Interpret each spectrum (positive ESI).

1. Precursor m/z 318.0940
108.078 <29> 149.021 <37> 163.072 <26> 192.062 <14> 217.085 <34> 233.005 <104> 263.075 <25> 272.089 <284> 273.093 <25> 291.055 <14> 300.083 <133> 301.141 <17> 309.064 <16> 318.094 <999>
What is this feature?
Likely formula C14H17NO6 ([M+Na]+, ion C14H17NNaO6+). (p = 0.93). It comes off at 3.5 min.
Assigned peaks: 108.078 = C5H11NNa+ | 149.021 = C6H6NaO3+ | 163.072 = C8H12NaO2+ | 192.062 = C8H11NNaO3+ | 217.085 = C13H13O3+ | 233.005 = C9H6NaO6+ (C5H11N lost) | 272.089 = C13H15NNaO4+ (CH2O2 lost) | 300.083 = C14H15NNaO5+ (H2O lost) | 318.094 = C14H17NNaO6+ (precursor)

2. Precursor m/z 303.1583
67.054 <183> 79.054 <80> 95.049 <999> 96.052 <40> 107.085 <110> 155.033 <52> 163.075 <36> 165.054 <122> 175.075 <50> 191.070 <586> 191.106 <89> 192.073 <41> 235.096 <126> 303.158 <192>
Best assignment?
Composition C18H23O4+; not identified further. (p = 1.00). It comes off at 3.4 min.
Assigned peaks: 67.054 = C5H7+ | 79.054 = C6H7+ | 95.049 = C6H7O+ | 107.085 = C8H11+ | 155.033 = C7H7O4+ | 165.054 = C9H9O3+ | 175.075 = C11H11O2+ | 191.070 = C11H11O3+ | 191.106 = C12H15O2+ | 235.096 = C13H15O4+ (C5H8 lost) | 303.158 = C18H23O4+ (precursor)

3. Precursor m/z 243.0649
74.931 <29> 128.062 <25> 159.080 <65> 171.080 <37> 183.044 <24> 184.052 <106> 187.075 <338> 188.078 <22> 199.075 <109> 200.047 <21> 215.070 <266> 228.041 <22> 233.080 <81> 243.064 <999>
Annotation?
Composition C14H11O4+; not identified further. (p = 0.98). It comes off at 3.5 min.
Assigned peaks: 159.080 = C11H11O+ (C3O3 lost) | 171.080 = C12H11O+ (C2O3 lost) | 183.044 = C12H7O2+ (C2H4O2 lost) | 184.052 = C12H8O2+• | 187.075 = C12H11O2+ (C2O2 lost) | 199.075 = C13H11O2+ (CO2 lost) | 215.070 = C13H11O3+ (CO lost) | 243.064 = C14H11O4+ (precursor)

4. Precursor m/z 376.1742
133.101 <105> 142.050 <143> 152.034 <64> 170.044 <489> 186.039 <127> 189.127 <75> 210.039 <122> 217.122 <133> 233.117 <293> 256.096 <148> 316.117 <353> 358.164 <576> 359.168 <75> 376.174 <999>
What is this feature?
Likely formula C20H25NO6 ([M+H]+, ion C20H26NO6+). (p = 0.91). It comes off at 3.6 min.
Assigned peaks: 133.101 = C10H13+ | 142.050 = C6H8NO3+ | 152.034 = C7H6NO3+ | 170.044 = C7H8NO4+ | 186.039 = C7H8NO5+ | 189.127 = C13H17O+ | 210.039 = C9H8NO5+ | 217.122 = C14H17O2+ | 233.117 = C14H17O3+ | 256.096 = C15H14NO3+ | 316.117 = C17H18NO5+ (C3H8O lost) | 358.164 = C20H24NO5+ (H2O lost) | 376.174 = C20H26NO6+ (precursor)

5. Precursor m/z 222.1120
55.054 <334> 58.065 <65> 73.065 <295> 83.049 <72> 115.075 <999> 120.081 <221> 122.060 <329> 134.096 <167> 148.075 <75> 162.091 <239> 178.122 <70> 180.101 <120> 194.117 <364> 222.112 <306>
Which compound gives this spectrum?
Composition C12H16NO3+; not identified further. (p = 0.99). It comes off at 3.5 min.
Assigned peaks: 55.054 = C4H7+ | 58.065 = C3H8N+ | 73.065 = C4H9O+ | 83.049 = C5H7O+ | 115.075 = C6H11O2+ | 120.081 = C8H10N+ | 122.060 = C7H8NO+ | 134.096 = C9H12N+ (C3H4O3 lost) | 148.075 = C9H10NO+ (C3H6O2 lost) | 162.091 = C10H12NO+ (C2H4O2 lost) | 178.122 = C11H16NO+ (CO2 lost) | 180.101 = C10H14NO2+ (C2H2O lost) | 194.117 = C11H16NO2+ (CO lost) | 222.112 = C12H16NO3+ (precursor)

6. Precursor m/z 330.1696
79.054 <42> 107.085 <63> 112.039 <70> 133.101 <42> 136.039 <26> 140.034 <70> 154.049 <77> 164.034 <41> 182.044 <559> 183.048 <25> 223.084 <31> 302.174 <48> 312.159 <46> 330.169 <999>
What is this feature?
Composition C19H24NO4+; not identified further. (p = 1.00). It comes off at 3.7 min.
Assigned peaks: 79.054 = C6H7+ | 107.085 = C8H11+ | 112.039 = C5H6NO2+ | 133.101 = C10H13+ | 136.039 = C7H6NO2+ | 140.034 = C6H6NO3+ | 154.049 = C7H8NO3+ | 164.034 = C8H6NO3+ | 182.044 = C8H8NO4+ | 302.174 = C18H24NO3+ (CO lost) | 312.159 = C19H22NO3+ (H2O lost) | 330.169 = C19H24NO4+ (precursor)

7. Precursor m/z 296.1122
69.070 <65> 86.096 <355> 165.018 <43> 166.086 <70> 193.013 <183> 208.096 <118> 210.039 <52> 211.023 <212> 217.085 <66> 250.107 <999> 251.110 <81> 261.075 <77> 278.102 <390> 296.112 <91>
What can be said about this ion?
Composition C14H18NO6+; not identified further. (p = 1.00). It comes off at 3.5 min.
Assigned peaks: 69.070 = C5H9+ | 86.096 = C5H12N+ | 165.018 = C8H5O4+ | 166.086 = C9H12NO2+ | 193.013 = C9H5O5+ | 208.096 = C11H14NO3+ (C3H4O3 lost) | 210.039 = C9H8NO5+ (C5H10O lost) | 211.023 = C9H7O6+ (C5H11N lost) | 217.085 = C13H13O3+ (CH5NO3 lost) | 250.107 = C13H16NO4+ (CH2O2 lost) | 261.075 = C14H13O5+ (H2O + NH3 lost) | 278.102 = C14H16NO5+ (H2O lost) | 296.112 = C14H18NO6+ (precursor)

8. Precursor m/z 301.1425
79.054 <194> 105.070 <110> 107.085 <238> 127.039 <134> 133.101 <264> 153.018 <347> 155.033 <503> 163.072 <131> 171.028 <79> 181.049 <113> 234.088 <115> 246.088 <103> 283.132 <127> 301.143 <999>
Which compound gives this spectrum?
Composition C18H21O4+; not identified further. (p = 1.00). It comes off at 3.6 min.
Assigned peaks: 79.054 = C6H7+ | 105.070 = C8H9+ | 107.085 = C8H11+ | 127.039 = C6H7O3+ | 133.101 = C10H13+ | 153.018 = C7H5O4+ | 155.033 = C7H7O4+ | 181.049 = C9H9O4+ | 234.088 = C13H14O4+• | 246.088 = C14H14O4+• | 283.132 = C18H19O3+ (H2O lost) | 301.143 = C18H21O4+ (precursor)

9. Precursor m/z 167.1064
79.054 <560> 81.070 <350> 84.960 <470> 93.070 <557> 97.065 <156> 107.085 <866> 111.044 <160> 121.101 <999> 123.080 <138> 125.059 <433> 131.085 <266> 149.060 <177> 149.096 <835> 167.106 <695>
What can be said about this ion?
Composition C10H15O2+; not identified further. (p = 1.00). It comes off at 3.6 min.
Assigned peaks: 79.054 = C6H7+ (C4H8O2 lost) | 81.070 = C6H9+ (C4H6O2 lost) | 93.070 = C7H9+ (C3H6O2 lost) | 97.065 = C6H9O+ (C4H6O lost) | 107.085 = C8H11+ (C2H4O2 lost) | 111.044 = C6H7O2+ (C4H8 lost) | 121.101 = C9H13+ (CH2O2 lost) | 123.080 = C8H11O+ (C2H4O lost) | 125.059 = C7H9O2+ (C3H6 lost) | 131.085 = C10H11+ (2 H2O lost) | 149.096 = C10H13O+ (H2O lost) | 167.106 = C10H15O2+ (precursor)

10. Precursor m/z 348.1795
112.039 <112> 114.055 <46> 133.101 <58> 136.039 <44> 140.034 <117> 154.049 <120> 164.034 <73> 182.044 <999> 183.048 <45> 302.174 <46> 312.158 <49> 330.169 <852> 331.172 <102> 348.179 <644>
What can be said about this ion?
Composition C19H26NO5+; not identified further. (p = 1.00). It comes off at 3.6 min.
Assigned peaks: 112.039 = C5H6NO2+ | 114.055 = C5H8NO2+ | 133.101 = C10H13+ | 136.039 = C7H6NO2+ | 140.034 = C6H6NO3+ | 154.049 = C7H8NO3+ | 164.034 = C8H6NO3+ | 182.044 = C8H8NO4+ | 302.174 = C18H24NO3+ (CH2O2 lost) | 312.158 = C19H22NO3+ (2 H2O lost) | 330.169 = C19H24NO4+ (H2O lost) | 348.179 = C19H26NO5+ (precursor)

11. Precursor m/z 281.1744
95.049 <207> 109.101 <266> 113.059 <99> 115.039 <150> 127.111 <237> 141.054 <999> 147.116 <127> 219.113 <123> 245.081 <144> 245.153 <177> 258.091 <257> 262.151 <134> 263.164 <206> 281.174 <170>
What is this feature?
Composition C16H25O4+; not identified further. (p = 1.00). It comes off at 3.6 min.
Assigned peaks: 95.049 = C6H7O+ | 109.101 = C8H13+ | 113.059 = C6H9O2+ | 115.039 = C5H7O3+ | 127.111 = C8H15O+ | 141.054 = C7H9O3+ | 147.116 = C11H15+ | 245.153 = C16H21O2+ (2 H2O lost) | 263.164 = C16H23O3+ (H2O lost) | 281.174 = C16H25O4+ (precursor)

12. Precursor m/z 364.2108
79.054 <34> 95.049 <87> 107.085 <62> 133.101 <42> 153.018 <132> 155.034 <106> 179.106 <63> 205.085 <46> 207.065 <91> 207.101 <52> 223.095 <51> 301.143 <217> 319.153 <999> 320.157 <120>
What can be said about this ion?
Composition C20H30NO5+; not identified further. (p = 0.98). It comes off at 3.6 min.
Assigned peaks: 95.049 = C6H7O+ | 107.085 = C8H11+ | 133.101 = C10H13+ | 153.018 = C7H5O4+ | 155.034 = C7H7O4+ | 179.106 = C11H15O2+ | 205.085 = C12H13O3+ | 207.065 = C11H11O4+ | 207.101 = C12H15O3+ | 223.095 = C12H15O4+ | 301.143 = C18H21O4+ (C2H9NO lost) | 319.153 = C18H23O5+ (C2H7N lost)

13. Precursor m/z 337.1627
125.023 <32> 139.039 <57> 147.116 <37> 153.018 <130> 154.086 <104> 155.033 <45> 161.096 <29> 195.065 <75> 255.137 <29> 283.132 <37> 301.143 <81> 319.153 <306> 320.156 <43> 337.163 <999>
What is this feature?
Likely formula C18H24O6 ([M+H]+, ion C18H25O6+). (p = 0.97). It comes off at 3.4 min.
Assigned peaks: 125.023 = C6H5O3+ | 139.039 = C7H7O3+ | 147.116 = C11H15+ | 153.018 = C7H5O4+ | 155.033 = C7H7O4+ | 161.096 = C11H13O+ | 195.065 = C10H11O4+ | 255.137 = C17H19O2+ (CH6O4 lost) | 283.132 = C18H19O3+ (3 H2O lost) | 301.143 = C18H21O4+ (2 H2O lost) | 319.153 = C18H23O5+ (H2O lost) | 337.163 = C18H25O6+ (precursor)

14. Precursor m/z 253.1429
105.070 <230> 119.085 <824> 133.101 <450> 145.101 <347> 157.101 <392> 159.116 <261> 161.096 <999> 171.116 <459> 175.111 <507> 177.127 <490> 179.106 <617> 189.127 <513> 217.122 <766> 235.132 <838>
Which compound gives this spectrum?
Likely formula C14H20O4 ([M+H]+, ion C14H21O4+). (p = 0.75). It comes off at 3.6 min.
Assigned peaks: 105.070 = C8H9+ | 119.085 = C9H11+ | 133.101 = C10H13+ | 145.101 = C11H13+ | 157.101 = C12H13+ (C2H8O4 lost) | 159.116 = C12H15+ (C2H6O4 lost) | 161.096 = C11H13O+ (C3H8O3 lost) | 171.116 = C13H15+ (CH6O4 lost) | 175.111 = C12H15O+ (C2H6O3 lost) | 177.127 = C12H17O+ (C2H4O3 lost) | 179.106 = C11H15O2+ (C3H6O2 lost) | 189.127 = C13H17O+ (CH2O2 + H2O lost) | 217.122 = C14H17O2+ (2 H2O lost) | 235.132 = C14H19O3+ (H2O lost)

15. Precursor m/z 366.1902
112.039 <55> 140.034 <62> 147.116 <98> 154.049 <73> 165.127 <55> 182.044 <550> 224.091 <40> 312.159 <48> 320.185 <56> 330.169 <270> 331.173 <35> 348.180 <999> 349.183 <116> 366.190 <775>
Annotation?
Likely formula C19H27NO6 ([M+H]+, ion C19H28NO6+). (p = 0.97). It comes off at 3.4 min.
Assigned peaks: 112.039 = C5H6NO2+ | 140.034 = C6H6NO3+ | 147.116 = C11H15+ | 154.049 = C7H8NO3+ | 165.127 = C11H17O+ | 182.044 = C8H8NO4+ | 224.091 = C11H14NO4+ | 312.159 = C19H22NO3+ (3 H2O lost) | 320.185 = C18H26NO4+ (CH2O2 lost) | 330.169 = C19H24NO4+ (2 H2O lost) | 348.180 = C19H26NO5+ (H2O lost) | 366.190 = C19H28NO6+ (precursor)

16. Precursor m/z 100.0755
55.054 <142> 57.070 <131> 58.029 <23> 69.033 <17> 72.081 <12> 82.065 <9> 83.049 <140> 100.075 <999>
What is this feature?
Composition C5H10NO+; not identified further. (p = 1.00). It comes off at 3.6 min.
Assigned peaks: 55.054 = C4H7+ (CH3NO lost) | 57.070 = C4H9+ (HNCO lost) | 58.029 = C2H4NO+ (C3H6 lost) | 69.033 = C4H5O+ (CH5N lost) | 72.081 = C4H10N+ (CO lost) | 82.065 = C5H8N+ (H2O lost) | 83.049 = C5H7O+ (NH3 lost) | 100.075 = C5H10NO+ (precursor)

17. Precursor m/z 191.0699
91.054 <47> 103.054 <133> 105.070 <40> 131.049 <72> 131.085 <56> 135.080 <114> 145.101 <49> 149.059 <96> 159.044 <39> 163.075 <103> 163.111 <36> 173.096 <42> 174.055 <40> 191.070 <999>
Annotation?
Composition C11H11O3+; not identified further. (p = 1.00). It comes off at 3.5 min.
Assigned peaks: 91.054 = C7H7+ | 103.054 = C8H7+ (C3H4O3 lost) | 105.070 = C8H9+ (C3H2O3 lost) | 131.049 = C9H7O+ (C2H4O2 lost) | 135.080 = C9H11O+ (C2O2 lost) | 149.059 = C9H9O2+ (C2H2O lost) | 159.044 = C10H7O2+ (CH4O lost) | 163.075 = C10H11O2+ (CO lost) | 191.070 = C11H11O3+ (precursor)

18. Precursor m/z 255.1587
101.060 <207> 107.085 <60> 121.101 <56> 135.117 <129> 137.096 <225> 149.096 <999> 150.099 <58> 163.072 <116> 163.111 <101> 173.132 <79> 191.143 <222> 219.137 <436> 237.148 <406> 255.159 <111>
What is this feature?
Composition C14H23O4+; not identified further. (p = 1.00). It comes off at 3.5 min.
Assigned peaks: 101.060 = C5H9O2+ | 107.085 = C8H11+ | 121.101 = C9H13+ | 135.117 = C10H15+ | 137.096 = C9H13O+ | 149.096 = C10H13O+ | 163.111 = C11H15O+ (C3H8O3 lost) | 173.132 = C13H17+ (CH6O4 lost) | 191.143 = C13H19O+ (CH2O2 + H2O lost) | 219.137 = C14H19O2+ (2 H2O lost) | 237.148 = C14H21O3+ (H2O lost) | 255.159 = C14H23O4+ (precursor)

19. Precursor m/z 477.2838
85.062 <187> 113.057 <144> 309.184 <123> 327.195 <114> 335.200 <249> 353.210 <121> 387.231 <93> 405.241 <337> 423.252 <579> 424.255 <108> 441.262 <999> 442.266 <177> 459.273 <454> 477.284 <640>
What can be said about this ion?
Composition C27H41O7+; not identified further. (p = 1.00). It comes off at 3.6 min.
Assigned peaks: 327.195 = C21H27O3+ | 387.231 = C27H31O2+ (H10O5 lost) | 405.241 = C27H33O3+ (H8O4 lost) | 423.252 = C27H35O4+ (3 H2O lost) | 441.262 = C27H37O5+ (2 H2O lost) | 459.273 = C27H39O6+ (H2O lost) | 477.284 = C27H41O7+ (precursor)

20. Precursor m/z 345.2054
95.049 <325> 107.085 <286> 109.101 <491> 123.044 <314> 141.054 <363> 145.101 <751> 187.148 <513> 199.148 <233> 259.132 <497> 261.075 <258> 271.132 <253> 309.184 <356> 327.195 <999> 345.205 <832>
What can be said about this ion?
Composition C21H29O4+; not identified further. (p = 1.00). It comes off at 3.6 min.
Assigned peaks: 95.049 = C6H7O+ | 107.085 = C8H11+ | 109.101 = C8H13+ | 123.044 = C7H7O2+ | 141.054 = C7H9O3+ | 145.101 = C11H13+ | 187.148 = C14H19+ | 199.148 = C15H19+ | 259.132 = C16H19O3+ (C5H10O lost) | 271.132 = C17H19O3+ (C4H10O lost) | 309.184 = C21H25O2+ (2 H2O lost) | 327.195 = C21H27O3+ (H2O lost) | 345.205 = C21H29O4+ (precursor)

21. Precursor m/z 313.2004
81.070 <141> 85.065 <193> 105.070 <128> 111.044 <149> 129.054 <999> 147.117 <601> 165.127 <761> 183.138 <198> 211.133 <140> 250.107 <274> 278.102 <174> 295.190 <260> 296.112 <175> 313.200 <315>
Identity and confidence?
Ion formula probably C17H29O5+. (p = 0.90). It comes off at 3.5 min.
Assigned peaks: 81.070 = C6H9+ | 85.065 = C5H9O+ | 105.070 = C8H9+ | 111.044 = C6H7O2+ | 129.054 = C6H9O3+ | 147.117 = C11H15+ | 165.127 = C11H17O+ | 183.138 = C11H19O2+ | 211.133 = C12H19O3+ | 295.190 = C17H27O4+ (H2O lost) | 313.200 = C17H29O5+ (precursor)

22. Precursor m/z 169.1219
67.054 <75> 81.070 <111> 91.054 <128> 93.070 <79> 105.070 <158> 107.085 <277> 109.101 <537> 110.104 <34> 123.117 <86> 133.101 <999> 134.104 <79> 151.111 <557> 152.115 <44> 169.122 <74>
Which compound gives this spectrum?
Composition C10H17O2+; not identified further. Likely class: Lactones. (p = 1.00). It comes off at 3.6 min.
Assigned peaks: 67.054 = C5H7+ | 81.070 = C6H9+ (C4H8O2 lost) | 91.054 = C7H7+ (C3H10O2 lost) | 93.070 = C7H9+ (C3H8O2 lost) | 105.070 = C8H9+ (C2H8O2 lost) | 107.085 = C8H11+ (C2H6O2 lost) | 109.101 = C8H13+ (C2H4O2 lost) | 123.117 = C9H15+ (CH2O2 lost) | 133.101 = C10H13+ (2 H2O lost) | 151.111 = C10H15O+ (H2O lost) | 169.122 = C10H17O2+ (precursor)

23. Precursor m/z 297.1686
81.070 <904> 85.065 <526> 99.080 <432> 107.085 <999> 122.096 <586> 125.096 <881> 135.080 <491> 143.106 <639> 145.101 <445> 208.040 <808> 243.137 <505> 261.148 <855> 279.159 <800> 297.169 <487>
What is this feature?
Composition C16H25O5+; not identified further. (p = 0.98). It comes off at 3.6 min.
Assigned peaks: 81.070 = C6H9+ | 85.065 = C5H9O+ | 99.080 = C6H11O+ | 107.085 = C8H11+ | 125.096 = C8H13O+ | 135.080 = C9H11O+ | 143.106 = C8H15O2+ | 145.101 = C11H13+ | 243.137 = C16H19O2+ (3 H2O lost) | 261.148 = C16H21O3+ (2 H2O lost) | 279.159 = C16H23O4+ (H2O lost) | 297.169 = C16H25O5+ (precursor)

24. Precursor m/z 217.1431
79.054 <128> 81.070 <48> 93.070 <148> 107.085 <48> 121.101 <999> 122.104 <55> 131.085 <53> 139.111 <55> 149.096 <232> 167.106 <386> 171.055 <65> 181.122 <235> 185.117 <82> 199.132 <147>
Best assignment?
Likely formula C11H20O4 ([M+H]+, ion C11H21O4+). (p = 0.97). It comes off at 3.4 min.
Assigned peaks: 79.054 = C6H7+ | 81.070 = C6H9+ | 93.070 = C7H9+ | 107.085 = C8H11+ | 121.101 = C9H13+ (C2H8O4 lost) | 131.085 = C10H11+ (CH10O4 lost) | 139.111 = C9H15O+ (C2H6O3 lost) | 149.096 = C10H13O+ (CH8O3 lost) | 167.106 = C10H15O2+ (CH6O2 lost) | 181.122 = C11H17O2+ (2 H2O lost) | 185.117 = C10H17O3+ (CH4O lost) | 199.132 = C11H19O3+ (H2O lost)

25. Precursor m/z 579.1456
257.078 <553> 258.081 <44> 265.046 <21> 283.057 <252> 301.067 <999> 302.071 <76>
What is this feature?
Composition C28H28NaO12+; not identified further. (p = 0.97). It comes off at 3.5 min.
Assigned peaks: 257.078 = C13H14NaO4+ | 283.057 = C14H12NaO5+ | 301.067 = C14H14NaO6+

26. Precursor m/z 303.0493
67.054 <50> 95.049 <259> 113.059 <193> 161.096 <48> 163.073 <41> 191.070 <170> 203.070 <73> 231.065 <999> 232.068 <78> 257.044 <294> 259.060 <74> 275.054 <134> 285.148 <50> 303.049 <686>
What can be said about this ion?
Composition C15H11O7+; not identified further. (p = 1.00). It comes off at 3.6 min.
Assigned peaks: 203.070 = C12H11O3+ (C3O4 lost) | 231.065 = C13H11O4+ (C2O3 lost) | 257.044 = C14H9O5+ (CH2O2 lost) | 259.060 = C14H11O5+ (CO2 lost) | 275.054 = C14H11O6+ (CO lost) | 303.049 = C15H11O7+ (precursor)

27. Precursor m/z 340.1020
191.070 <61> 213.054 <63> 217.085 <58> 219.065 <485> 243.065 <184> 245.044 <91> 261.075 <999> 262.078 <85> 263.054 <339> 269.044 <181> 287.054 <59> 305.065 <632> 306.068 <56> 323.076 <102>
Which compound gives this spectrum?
Composition C15H18NO8+; not identified further. (p = 1.00). It comes off at 3.6 min.
Assigned peaks: 191.070 = C11H11O3+ | 213.054 = C13H9O3+ | 217.085 = C13H13O3+ | 219.065 = C12H11O4+ | 243.065 = C14H11O4+ (CH7NO4 lost) | 245.044 = C13H9O5+ (C2H9NO3 lost) | 261.075 = C14H13O5+ (CH5NO3 lost) | 263.054 = C13H11O6+ (C2H7NO2 lost) | 269.044 = C15H9O5+ (H9NO3 lost) | 287.054 = C15H11O6+ (2 H2O + NH3 lost) | 305.065 = C15H13O7+ (H2O + NH3 lost) | 323.076 = C15H15O8+ (NH3 lost)

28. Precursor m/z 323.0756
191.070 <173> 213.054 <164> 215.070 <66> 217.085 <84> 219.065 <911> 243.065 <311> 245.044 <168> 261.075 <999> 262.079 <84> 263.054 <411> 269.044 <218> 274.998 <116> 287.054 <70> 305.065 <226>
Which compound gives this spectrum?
Likely formula C15H14O8 ([M+H]+, ion C15H15O8+). (p = 0.99). It comes off at 3.6 min.
Assigned peaks: 191.070 = C11H11O3+ | 213.054 = C13H9O3+ | 215.070 = C13H11O3+ | 217.085 = C13H13O3+ | 219.065 = C12H11O4+ | 243.065 = C14H11O4+ (CH4O4 lost) | 245.044 = C13H9O5+ (C2H6O3 lost) | 261.075 = C14H13O5+ (CH2O3 lost) | 263.054 = C13H11O6+ (C2H4O2 lost) | 269.044 = C15H9O5+ (3 H2O lost) | 287.054 = C15H11O6+ (2 H2O lost) | 305.065 = C15H13O7+ (H2O lost)
Possible structures for C15H14O8 [M+H]+ (probability): 0.32 COc1cc(O)c(C(=O)O)c(C2=CC(=O)OC2(C)CC(=O)O)c1 | 0.08 COc1cc(O)c2c(c1)C1(CC(=O)O)OC(=O)CC1(C)OC2=O | 0.06 COc1cc(O)c2c(c1)C(=CC(=O)O)C(C)(CC(=O)O)OC2=O | 0.54 other

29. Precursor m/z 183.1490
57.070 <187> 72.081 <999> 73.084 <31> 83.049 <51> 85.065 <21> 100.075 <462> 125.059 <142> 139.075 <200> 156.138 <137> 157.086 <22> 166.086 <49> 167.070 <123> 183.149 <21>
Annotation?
Composition C10H19N2O+; not identified further. (p = 1.00). It comes off at 3.6 min.
Assigned peaks: 57.070 = C4H9+ | 72.081 = C4H10N+ | 83.049 = C5H7O+ | 100.075 = C5H10NO+ (C5H9N lost) | 156.138 = C9H18NO+ (HCN lost) | 183.149 = C10H19N2O+ (precursor)

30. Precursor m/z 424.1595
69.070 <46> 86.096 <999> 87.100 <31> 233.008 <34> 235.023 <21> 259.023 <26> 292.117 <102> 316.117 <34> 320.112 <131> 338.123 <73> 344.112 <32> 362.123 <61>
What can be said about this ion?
Likely formula C20H25NO9 ([M+H]+, ion C20H26NO9+). (p = 0.95). It comes off at 3.4 min.
Assigned peaks: 69.070 = C5H9+ | 86.096 = C5H12N+ | 292.117 = C15H18NO5+ | 320.112 = C16H18NO6+ | 338.123 = C16H20NO7+ (C4H6O2 lost) | 362.123 = C18H20NO7+ (C2H6O2 lost)

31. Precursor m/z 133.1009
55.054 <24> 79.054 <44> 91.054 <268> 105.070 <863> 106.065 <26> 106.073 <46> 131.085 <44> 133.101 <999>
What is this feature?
Composition C10H13+; not identified further. (p = 1.00). It comes off at 3.6 min.
Assigned peaks: 79.054 = C6H7+ (C4H6 lost) | 91.054 = C7H7+ (C3H6 lost) | 105.070 = C8H9+ (C2H4 lost) | 133.101 = C10H13+ (precursor)

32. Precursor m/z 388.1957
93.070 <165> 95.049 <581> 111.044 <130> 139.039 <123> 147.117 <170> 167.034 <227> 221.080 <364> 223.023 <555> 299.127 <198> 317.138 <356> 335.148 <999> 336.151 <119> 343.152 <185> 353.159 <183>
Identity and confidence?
Likely formula C18H26O8 ([M+NH4]+, ion C18H30NO8+). (p = 0.97). It comes off at 3.6 min.
Assigned peaks: 93.070 = C7H9+ | 95.049 = C6H7O+ | 111.044 = C6H7O2+ | 139.039 = C7H7O3+ | 147.117 = C11H15+ | 167.034 = C8H7O4+ | 299.127 = C18H19O4+ (H11NO4 lost) | 317.138 = C18H21O5+ (H9NO3 lost) | 335.148 = C18H23O6+ (2 H2O + NH3 lost) | 353.159 = C18H25O7+ (H2O + NH3 lost)

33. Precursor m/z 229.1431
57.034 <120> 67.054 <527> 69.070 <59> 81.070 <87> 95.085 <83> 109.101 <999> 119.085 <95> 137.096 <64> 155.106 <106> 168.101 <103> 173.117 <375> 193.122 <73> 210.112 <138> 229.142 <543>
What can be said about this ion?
Likely formula C12H20O4 ([M+H]+, ion C12H21O4+). (p = 0.93). It comes off at 3.4 min.
Assigned peaks: 57.034 = C3H5O+ | 67.054 = C5H7+ | 69.070 = C5H9+ | 81.070 = C6H9+ | 95.085 = C7H11+ | 109.101 = C8H13+ | 119.085 = C9H11+ | 137.096 = C9H13O+ (C3H8O3 lost) | 155.106 = C9H15O2+ (C3H6O2 lost) | 173.117 = C9H17O3+ (C3H4O lost) | 193.122 = C12H17O2+ (2 H2O lost) | 229.142 = C12H21O4+ (precursor)

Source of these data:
Sample origin: Alternaria
MS platform: Q Exactive
Method: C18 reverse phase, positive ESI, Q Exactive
Time: 3 weeks
Extract: ethyl acetate
Material: fungal culture extract
Study: Chemical and Genetic Fungal Diversity
